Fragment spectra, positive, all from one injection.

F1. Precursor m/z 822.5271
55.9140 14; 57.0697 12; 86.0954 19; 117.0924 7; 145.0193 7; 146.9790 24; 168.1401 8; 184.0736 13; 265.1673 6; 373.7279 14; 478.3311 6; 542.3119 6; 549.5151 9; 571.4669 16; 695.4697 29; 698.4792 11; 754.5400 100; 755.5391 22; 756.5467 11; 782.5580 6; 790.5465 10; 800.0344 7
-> Unassigned. RT 16.2 min.

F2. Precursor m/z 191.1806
57.0694 4 C4H9+ (loss of C10H14); 79.0537 1 C6H7+ (loss of C8H16); 83.0860 14 C6H11+ (loss of C8H12); 95.0851 3 C7H11+ (loss of C7H12); 97.0978 2; 107.0853 6 C8H11+ (loss of C6H12); 119.0838 2; 121.1018 6 C9H13+ (loss of C5H10); 133.1008 2 C10H13+ (loss of C4H10); 135.1171 31 C10H15+ (loss of C4H8); 136.1217 2; 145.0074 3; 149.0945 1; 149.1335 5 C11H17+ (loss of C3H6); 159.0318 1; 191.1802 100 precursor
-> The ion is C14H23+. RT 14.7 min.
Candidates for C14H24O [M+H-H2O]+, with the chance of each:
  CC(C)=CC1(O)C2(C)CCC(C2)C1(C)C, p=6%
  2-methyl-4-(2,6,6-trimethylcyclohexen-1-yl)but-3-en-2-ol, CC1=C(C=CC(C)(C)O)C(C)(C)CCC1, p=4%
  1,2,3,3,5,6-hexamethylbicyclo[2.2.2]oct-5-en-2-ol, CC1=C(C)C2(C)CCC1C(C)(C)C2(C)O, p=3%
  none of these, p=87%

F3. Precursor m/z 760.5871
126.0033 3; 184.0750 3 C12H10NO+; 493.3761 1; 572.3137 2; 670.9598 2; 690.1545 4; 712.2981 2; 720.1627 1; 722.3607 2; 739.5376 4; 741.6039 2; 745.0671 2; 755.0576 2; 755.1302 1; 756.1085 1; 756.5256 4; 760.5865 100 precursor
-> PC 34:1, C42H82NO8P, [M+H]+; phosphatidylcholine by its class-specific fragments. RT 14.6 min.

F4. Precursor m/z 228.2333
57.0708 18 C4H9+ (loss of C10H21NO); 60.0445 46 C2H6NO+ (loss of C12H24); 71.0860 10 C5H11+ (loss of C9H19NO); 85.1034 10; 198.0336 2; 228.2329 100 precursor
-> C14H30NO+; most likely C14H29NO as [M+H]+. No structure assigned. RT 16.8 min.
Candidates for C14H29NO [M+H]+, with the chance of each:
  N-dodecylacetamide, CCCCCCCCCCCCNC(C)=O, p=48%
  none of these, p=52%

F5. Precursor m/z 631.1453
196.8626 4; 207.0663 42 C11H11O4+; 237.0760 26 C12H13O5+; 278.1466 3; 341.0673 2 C18H13O7+; 399.1078 6 C21H19O8+; 425.3248 2; 429.1235 4; 616.1105 2; 631.1448 100 precursor
-> C31H28NaO13+; most likely C31H28O13 as [M+Na]+. No structure assigned. This ion alone may not settle the call. RT 15.5 min.

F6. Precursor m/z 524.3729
104.1075 99 C5H14NO+; 184.0743 100 C5H15NO4P+; 258.1088 6; 341.2992 4; 506.3654 9; 524.3724 43 precursor
-> [M+H]+ of LPC 18:0, C26H54NO7P (rule-based lipid annotation). RT 16.9 min.

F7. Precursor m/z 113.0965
55.0186 31 C3H3O+ (loss of C4H10); 55.0533 36 C4H7+ (loss of C3H6O); 67.0538 12 C5H7+ (loss of C2H6O); 67.0633 5; 67.9312 13; 68.9847 13; 82.9600 36; 95.0115 38; 95.0855 100 C7H11+ (loss of H2O)
-> C7H13O+; most likely C7H12O as [M+H]+. No structure assigned. RT 15.1 min.
Candidates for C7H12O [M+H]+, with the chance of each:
  2-methylcyclohexanone, CC1CCCCC1=O, p=46%
  2-cyclobutyl-2-methyloxirane, CC1(C2CCC2)CO1, p=9%
  hept-4-en-2-one, CCC=CCC(C)=O, p=6%
  none of these, p=39%

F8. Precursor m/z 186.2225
57.0705 100 C4H9+ (loss of C8H19N); 69.0706 5 C5H9+ (loss of C7H19N); 71.0854 39 C5H11+ (loss of C7H17N); 85.0991 13; 160.9581 5; 186.2199 24 precursor
-> The ion is C12H28N+. Class: Organonitrogen compounds. RT 14.1 min.

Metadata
Species: Mus musculus
Instrument: 6545 Q-TOF LC/MS
Latitude and longitude as deposited: 40.00 N, 83.02 W
Extract: chloroform-methanol-water (1:3:1)
Material: bronchoalveolar lavage fluid
Health: ARDS model
Treatment: LPS-induced ARDS, no EV
Data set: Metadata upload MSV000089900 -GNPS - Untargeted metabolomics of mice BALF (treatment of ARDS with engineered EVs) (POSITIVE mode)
